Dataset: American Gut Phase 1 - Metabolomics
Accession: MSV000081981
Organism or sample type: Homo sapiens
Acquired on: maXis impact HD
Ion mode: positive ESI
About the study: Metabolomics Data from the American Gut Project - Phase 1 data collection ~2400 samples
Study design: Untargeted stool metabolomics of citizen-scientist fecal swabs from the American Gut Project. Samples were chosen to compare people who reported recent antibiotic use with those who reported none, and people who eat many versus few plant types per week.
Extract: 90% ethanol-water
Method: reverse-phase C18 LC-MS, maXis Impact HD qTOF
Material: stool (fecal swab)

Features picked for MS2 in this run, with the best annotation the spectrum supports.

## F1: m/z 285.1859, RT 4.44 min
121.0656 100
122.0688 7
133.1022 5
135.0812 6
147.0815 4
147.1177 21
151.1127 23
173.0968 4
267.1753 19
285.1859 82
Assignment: Putatively Androsta-1,4-Dien-3,17-Dione (C19H24O2, [M+H]+): CC12C=CC(=O)C=C1CCC1C2CCC2(C)C(=O)CCC12.
Fragment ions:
- m/z 285.1859 C19H25O2+ (precursor)
- m/z 267.1753 C19H23O+
- m/z 173.0968 C12H13O+
- m/z 151.1127 C10H15O+
- m/z 147.1177 C11H15+
- m/z 147.0815 C10H11O+
- m/z 135.0812 C9H11O+
- m/z 133.1022 C10H13+
- m/z 121.0656 C8H9O+

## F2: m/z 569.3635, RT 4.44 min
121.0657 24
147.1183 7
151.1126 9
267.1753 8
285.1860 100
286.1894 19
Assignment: The ion is C38H49O4+.
Fragment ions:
- m/z 285.1860 C19H25O2+
- m/z 267.1753 C19H23O+
- m/z 151.1126 C10H15O+
- m/z 147.1183 C11H15+
- m/z 121.0657 C8H9O+

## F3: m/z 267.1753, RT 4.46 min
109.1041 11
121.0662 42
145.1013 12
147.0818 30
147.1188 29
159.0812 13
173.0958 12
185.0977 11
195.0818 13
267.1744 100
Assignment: The ion is C19H23O+.
Structure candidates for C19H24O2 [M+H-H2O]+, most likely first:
- Androsta-1,4-Dien-3,17-Dione, CC12C=CC(=O)C=C1CCC1C2CCC2(C)C(=O)CCC12, p=30%
- other, p=70%
Fragment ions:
- m/z 267.1744 C19H23O+ (precursor)
- m/z 195.0818 C14H11O+
- m/z 185.0977 C13H13O+
- m/z 159.0812 C11H11O+
- m/z 147.0818 C10H11O+
- m/z 145.1013 C11H13+
- m/z 121.0662 C8H9O+

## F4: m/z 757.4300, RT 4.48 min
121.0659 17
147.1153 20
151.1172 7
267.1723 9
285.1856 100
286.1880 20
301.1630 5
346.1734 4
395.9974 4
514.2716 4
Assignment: Unknown.

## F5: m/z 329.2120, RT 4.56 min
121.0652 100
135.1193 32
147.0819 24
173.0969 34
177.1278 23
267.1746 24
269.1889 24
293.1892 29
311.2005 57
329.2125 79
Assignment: Likely formula C21H28O3 ([M+H]+, ion C21H29O3+). Likely class: Steroids and steroid derivatives.
Fragment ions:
- m/z 329.2125 C21H29O3+ (precursor)
- m/z 267.1746 C19H23O+
- m/z 177.1278 C12H17O+
- m/z 173.0969 C12H13O+
- m/z 147.0819 C10H11O+
- m/z 121.0652 C8H9O+

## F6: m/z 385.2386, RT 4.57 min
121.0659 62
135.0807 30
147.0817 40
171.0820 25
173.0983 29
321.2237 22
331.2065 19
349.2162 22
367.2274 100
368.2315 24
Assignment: The ion is C24H33O4+.
Fragment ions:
- m/z 367.2274 C24H31O3+
- m/z 331.2065 C24H27O+
- m/z 321.2237 C23H29O+
- m/z 171.0820 C12H11O+
- m/z 147.0817 C10H11O+
- m/z 135.0807 C9H11O+
- m/z 121.0659 C8H9O+

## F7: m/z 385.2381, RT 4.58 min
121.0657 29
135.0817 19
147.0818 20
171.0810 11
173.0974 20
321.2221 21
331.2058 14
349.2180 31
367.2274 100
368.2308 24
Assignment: The ion is C24H33O4+.
Fragment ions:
- m/z 367.2274 C24H31O3+
- m/z 349.2180 C24H29O2+
- m/z 331.2058 C24H27O+
- m/z 321.2221 C23H29O+
- m/z 173.0974 C12H13O+
- m/z 171.0810 C12H11O+
- m/z 147.0818 C10H11O+
- m/z 135.0817 C9H11O+
- m/z 121.0657 C8H9O+

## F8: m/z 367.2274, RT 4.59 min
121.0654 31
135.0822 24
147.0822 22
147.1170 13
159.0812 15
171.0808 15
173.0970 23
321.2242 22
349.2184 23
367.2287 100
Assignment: The ion is C24H31O3+.
Fragment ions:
- m/z 367.2287 C24H31O3+ (precursor)
- m/z 349.2184 C24H29O2+
- m/z 321.2242 C23H29O+
- m/z 173.0970 C12H13O+
- m/z 171.0808 C12H11O+
- m/z 159.0812 C11H11O+
- m/z 147.1170 C11H15+
- m/z 147.0822 C10H11O+
- m/z 121.0654 C8H9O+
